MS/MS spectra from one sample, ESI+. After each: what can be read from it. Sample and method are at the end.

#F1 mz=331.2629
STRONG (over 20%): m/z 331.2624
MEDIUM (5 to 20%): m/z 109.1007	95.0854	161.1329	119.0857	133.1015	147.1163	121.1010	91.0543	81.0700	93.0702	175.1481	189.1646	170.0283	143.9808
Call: The ion is C22H35O2+. Likely class: Fatty Acyls. Confidence 1.00. RT = 476 s.
Peaks:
m/z 331.2624 precursor
m/z 189.1646 C14H21+
m/z 175.1481 C13H19+
m/z 161.1329 C12H17+
m/z 147.1163 C11H15+
m/z 133.1015 C10H13+
m/z 121.1010 C9H13+
m/z 119.0857 C9H11+
m/z 109.1007 C8H13+
m/z 95.0854 C7H11+
m/z 93.0702 C7H9+
m/z 91.0543 C7H7+
m/z 81.0700 C6H9+

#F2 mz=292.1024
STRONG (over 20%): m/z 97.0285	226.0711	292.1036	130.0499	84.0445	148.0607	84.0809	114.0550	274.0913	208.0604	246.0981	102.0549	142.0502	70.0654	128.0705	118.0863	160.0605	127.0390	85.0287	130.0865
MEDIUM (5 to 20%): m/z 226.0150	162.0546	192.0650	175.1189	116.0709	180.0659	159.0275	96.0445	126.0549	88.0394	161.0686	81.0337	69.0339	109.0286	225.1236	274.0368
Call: The ion is C11H18NO8+. Likely class: Carboxylic acids and derivatives. Confidence 1.00. RT = 19 s.
Peaks:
m/z 292.1036 precursor
m/z 274.0913 C11H16NO7+
m/z 246.0981 C10H16NO6+
m/z 226.0711 C10H12NO5+
m/z 208.0604 C10H10NO4+
m/z 192.0650 C10H10NO3+
m/z 180.0659 C9H10NO3+
m/z 162.0546 C9H8NO2+
m/z 160.0605 C6H10NO4+
m/z 148.0607 C5H10NO4+
m/z 142.0502 C6H8NO3+
m/z 130.0865 C6H12NO2+
m/z 130.0499 C5H8NO3+
m/z 128.0705 C6H10NO2+
m/z 127.0390 C6H7O3+
m/z 126.0549 C6H8NO2+
m/z 118.0863 C5H12NO2+
m/z 116.0709 C5H10NO2+
m/z 114.0550 C5H8NO2+
m/z 109.0286 C6H5O2+
m/z 102.0549 C4H8NO2+
m/z 97.0285 C5H5O2+
m/z 96.0445 C5H6NO+
m/z 88.0394 C3H6NO2+
m/z 85.0287 C4H5O2+
m/z 84.0809 C5H10N+
m/z 84.0445 C4H6NO+
m/z 81.0337 C5H5O+
m/z 70.0654 C4H8N+
m/z 69.0339 C4H5O+

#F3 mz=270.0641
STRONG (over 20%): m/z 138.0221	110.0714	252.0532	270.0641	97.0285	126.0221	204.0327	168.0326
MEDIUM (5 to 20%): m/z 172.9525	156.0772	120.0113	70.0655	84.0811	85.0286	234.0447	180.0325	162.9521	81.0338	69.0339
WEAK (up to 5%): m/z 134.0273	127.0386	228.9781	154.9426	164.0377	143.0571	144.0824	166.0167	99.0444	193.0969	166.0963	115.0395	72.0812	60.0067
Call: The ion is C8H16NO7S+. Confidence 1.00. RT = 20 s.
Peaks:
m/z 270.0641 precursor
m/z 252.0532 C8H14NO6S+
m/z 204.0327 C7H10NO4S+
m/z 180.0325 C5H10NO4S+
m/z 168.0326 C4H10NO4S+
m/z 138.0221 C3H8NO3S+
m/z 134.0273 C4H8NO2S+
m/z 127.0386 C6H7O3+
m/z 126.0221 C2H8NO3S+
m/z 120.0113 C3H6NO2S+
m/z 97.0285 C5H5O2+
m/z 85.0286 C4H5O2+
m/z 84.0811 C5H10N+
m/z 81.0338 C5H5O+
m/z 70.0655 C4H8N+
m/z 69.0339 C4H5O+
Possible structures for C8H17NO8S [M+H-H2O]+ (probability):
O=C(CNCCS(=O)(=O)O)C(O)C(O)C(O)CO (48%)
O=CC(NCCS(=O)(=O)O)C(O)C(O)C(O)CO (in silico) (4%)
none of these (48%)

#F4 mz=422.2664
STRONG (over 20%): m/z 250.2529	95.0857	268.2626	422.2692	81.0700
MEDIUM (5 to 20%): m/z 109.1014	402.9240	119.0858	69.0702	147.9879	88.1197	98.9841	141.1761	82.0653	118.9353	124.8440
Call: Tentative composition C20H41NO6P+. Confidence 0.69. RT = 350 s.
Peaks:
m/z 422.2692 precursor
m/z 268.2626 C17H34NO+
m/z 250.2529 C17H32N+
m/z 119.0858 C9H11+
m/z 109.1014 C8H13+
m/z 98.9841 H4O4P+
m/z 95.0857 C7H11+
m/z 82.0653 C5H8N+
m/z 81.0700 C6H9+
m/z 69.0702 C5H9+

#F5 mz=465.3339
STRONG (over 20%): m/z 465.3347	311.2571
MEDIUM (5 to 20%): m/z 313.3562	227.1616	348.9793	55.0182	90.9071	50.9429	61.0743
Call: The ion is C24H50O6P+. This ion alone may not settle the call. Confidence 0.95. RT = 383 s.
Peaks:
m/z 465.3347 precursor
m/z 311.2571 C19H35O3+
m/z 55.0182 C3H3O+

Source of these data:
Species: Rattus norvegicus
Instrument: Q Exactive
Setting: site MI
Extract: 50% MeOH
Material: cecum
Method: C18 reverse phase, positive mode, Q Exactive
Data set: CMI - SEED - Cecum Metabolomics
Accession: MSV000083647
